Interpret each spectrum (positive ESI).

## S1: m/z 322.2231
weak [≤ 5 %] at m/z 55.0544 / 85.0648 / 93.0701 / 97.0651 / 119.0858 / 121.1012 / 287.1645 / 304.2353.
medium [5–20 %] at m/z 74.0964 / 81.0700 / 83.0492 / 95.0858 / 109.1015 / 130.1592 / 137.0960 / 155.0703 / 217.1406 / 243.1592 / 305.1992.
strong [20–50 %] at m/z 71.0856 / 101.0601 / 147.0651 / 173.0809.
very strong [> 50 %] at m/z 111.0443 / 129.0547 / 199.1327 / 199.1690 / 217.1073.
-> C15H32NO6+; most likely C15H28O6 as [M+NH4]+. No structure assigned. (p = 0.99). tR 6.1 min.
Fragment ions: 55.0544 = C4H7+ | 71.0856 = C5H11+ | 81.0700 = C6H9+ | 83.0492 = C5H7O+ | 85.0648 = C5H9O+ | 93.0701 = C7H9+ | 95.0858 = C7H11+ | 97.0651 = C6H9O+ | 101.0601 = C5H9O2+ | 109.1015 = C8H13+ | 111.0443 = C6H7O2+ | 119.0858 = C9H11+ | 121.1012 = C9H13+ | 129.0547 = C6H9O3+ loss of C9H23NO3 | 137.0960 = C9H13O+ loss of C6H19NO5 | 147.0651 = C6H11O4+ loss of C9H21NO2 | 155.0703 = C8H11O3+ loss of C7H21NO3 | 173.0809 = C8H13O4+ loss of C7H19NO2 | 199.1690 = C12H23O2+ loss of C3H9NO4 | 243.1592 = C13H23O4+ loss of C2H9NO2

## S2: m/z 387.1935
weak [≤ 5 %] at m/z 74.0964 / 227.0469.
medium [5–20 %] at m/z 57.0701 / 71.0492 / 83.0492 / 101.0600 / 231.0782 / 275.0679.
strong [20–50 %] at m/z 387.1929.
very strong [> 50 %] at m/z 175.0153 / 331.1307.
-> Unassigned. tR 6.7 min.

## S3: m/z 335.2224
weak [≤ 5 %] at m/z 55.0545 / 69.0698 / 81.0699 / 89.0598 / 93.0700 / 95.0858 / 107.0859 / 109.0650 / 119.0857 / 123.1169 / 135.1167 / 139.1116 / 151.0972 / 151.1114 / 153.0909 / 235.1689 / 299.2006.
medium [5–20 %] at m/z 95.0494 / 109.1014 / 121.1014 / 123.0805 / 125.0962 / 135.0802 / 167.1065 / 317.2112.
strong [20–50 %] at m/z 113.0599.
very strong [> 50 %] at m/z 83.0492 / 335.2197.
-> No confident match or formula. tR 6.3 min.

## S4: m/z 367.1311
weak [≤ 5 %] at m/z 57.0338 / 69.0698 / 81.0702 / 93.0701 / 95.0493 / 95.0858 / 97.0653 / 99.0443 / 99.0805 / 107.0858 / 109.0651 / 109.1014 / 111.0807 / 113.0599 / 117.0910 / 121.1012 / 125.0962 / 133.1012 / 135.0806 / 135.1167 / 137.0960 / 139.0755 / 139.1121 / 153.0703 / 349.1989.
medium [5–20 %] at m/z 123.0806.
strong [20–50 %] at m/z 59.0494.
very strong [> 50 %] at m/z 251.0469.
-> C18H24O6P+; most likely C18H23O6P as [M+H]+. No structure assigned. Likely class: Organic phosphoric acids and derivatives. (p = 0.93). tR 6.2 min.
Fragment ions: 59.0494 = C3H7O+ | 95.0858 = C7H11+ | 97.0653 = C6H9O+ | 109.1014 = C8H13+ | 121.1012 = C9H13+ | 123.0806 = C8H11O+ | 251.0469 = C12H12O4P+ loss of C6H12O2

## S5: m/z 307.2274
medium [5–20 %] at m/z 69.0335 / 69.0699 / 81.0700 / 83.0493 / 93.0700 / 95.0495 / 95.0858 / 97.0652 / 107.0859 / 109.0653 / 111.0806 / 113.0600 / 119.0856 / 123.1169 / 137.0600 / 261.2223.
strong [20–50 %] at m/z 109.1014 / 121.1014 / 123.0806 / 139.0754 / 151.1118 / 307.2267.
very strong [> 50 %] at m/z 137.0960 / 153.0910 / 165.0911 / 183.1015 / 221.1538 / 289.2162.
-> Composition C19H31O3+; not identified further. (p = 1.00). tR 7.4 min.
Fragment ions: 69.0335 = C4H5O+ | 69.0699 = C5H9+ | 81.0700 = C6H9+ | 83.0493 = C5H7O+ | 93.0700 = C7H9+ | 95.0495 = C6H7O+ | 95.0858 = C7H11+ | 97.0652 = C6H9O+ | 107.0859 = C8H11+ | 109.0653 = C7H9O+ loss of C12H22O2 | 109.1014 = C8H13+ loss of C11H18O3 | 111.0806 = C7H11O+ loss of C12H20O2 | 113.0600 = C6H9O2+ loss of C13H22O | 119.0856 = C9H11+ loss of C10H20O3 | 121.1014 = C9H13+ loss of C10H18O3 | 123.0806 = C8H11O+ loss of C11H20O2 | 123.1169 = C9H15+ loss of C10H16O3 | 137.0600 = C8H9O2+ loss of C11H22O | 137.0960 = C9H13O+ loss of C10H18O2 | 139.0754 = C8H11O2+ loss of C11H20O | 151.1118 = C10H15O+ loss of C9H16O2 | 153.0910 = C9H13O2+ loss of C10H18O | 165.0911 = C10H13O2+ loss of C9H18O | 183.1015 = C10H15O3+ loss of C9H16 | 221.1538 = C14H21O2+ loss of C5H10O | 261.2223 = C18H29O+ loss of CH2O2 | 289.2162 = C19H29O2+ loss of H2O | 307.2267 = C19H31O3+ (precursor)

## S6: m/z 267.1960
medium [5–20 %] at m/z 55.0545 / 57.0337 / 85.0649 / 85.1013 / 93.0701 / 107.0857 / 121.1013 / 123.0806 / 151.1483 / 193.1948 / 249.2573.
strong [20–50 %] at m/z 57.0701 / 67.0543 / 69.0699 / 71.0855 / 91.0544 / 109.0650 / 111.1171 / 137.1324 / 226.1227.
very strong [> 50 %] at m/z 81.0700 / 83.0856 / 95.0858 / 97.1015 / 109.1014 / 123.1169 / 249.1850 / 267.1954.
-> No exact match. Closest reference: FA 18:1;O2 ([M+H-H2O]+ 297.2424), shifted by -30.0470 (-C2H6). Ion formula C16H27O3+. The formula is firmer than the structure. tR 6.4 min.
Fragment ions: 55.0545 = C4H7+ | 57.0337 = C3H5O+ | 57.0701 = C4H9+ | 67.0543 = C5H7+ | 69.0699 = C5H9+ loss of C11H18O3 | 71.0855 = C5H11+ loss of C11H16O3 | 81.0700 = C6H9+ loss of C10H18O3 | 83.0856 = C6H11+ loss of C10H16O3 | 85.0649 = C5H9O+ loss of C11H18O2 | 91.0544 = C7H7+ loss of C9H20O3 | 93.0701 = C7H9+ loss of C9H18O3 | 95.0858 = C7H11+ loss of C9H16O3 | 97.1015 = C7H13+ loss of C9H14O3 | 107.0857 = C8H11+ loss of C8H16O3 | 109.0650 = C7H9O+ loss of C9H18O2 | 109.1014 = C8H13+ loss of C8H14O3 | 111.1171 = C8H15+ loss of C8H12O3 | 121.1013 = C9H13+ loss of C7H14O3 | 123.0806 = C8H11O+ loss of C8H16O2 | 123.1169 = C9H15+ loss of C7H12O3 | 137.1324 = C10H17+ loss of C6H10O3 | 151.1483 = C11H19+ loss of C5H8O3 | 249.1850 = C16H25O2+ loss of H2O | 267.1954 = C16H27O3+ (precursor)

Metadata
Organism listed for the study: Cyanobacteria
Instrument: Q Exactive
Study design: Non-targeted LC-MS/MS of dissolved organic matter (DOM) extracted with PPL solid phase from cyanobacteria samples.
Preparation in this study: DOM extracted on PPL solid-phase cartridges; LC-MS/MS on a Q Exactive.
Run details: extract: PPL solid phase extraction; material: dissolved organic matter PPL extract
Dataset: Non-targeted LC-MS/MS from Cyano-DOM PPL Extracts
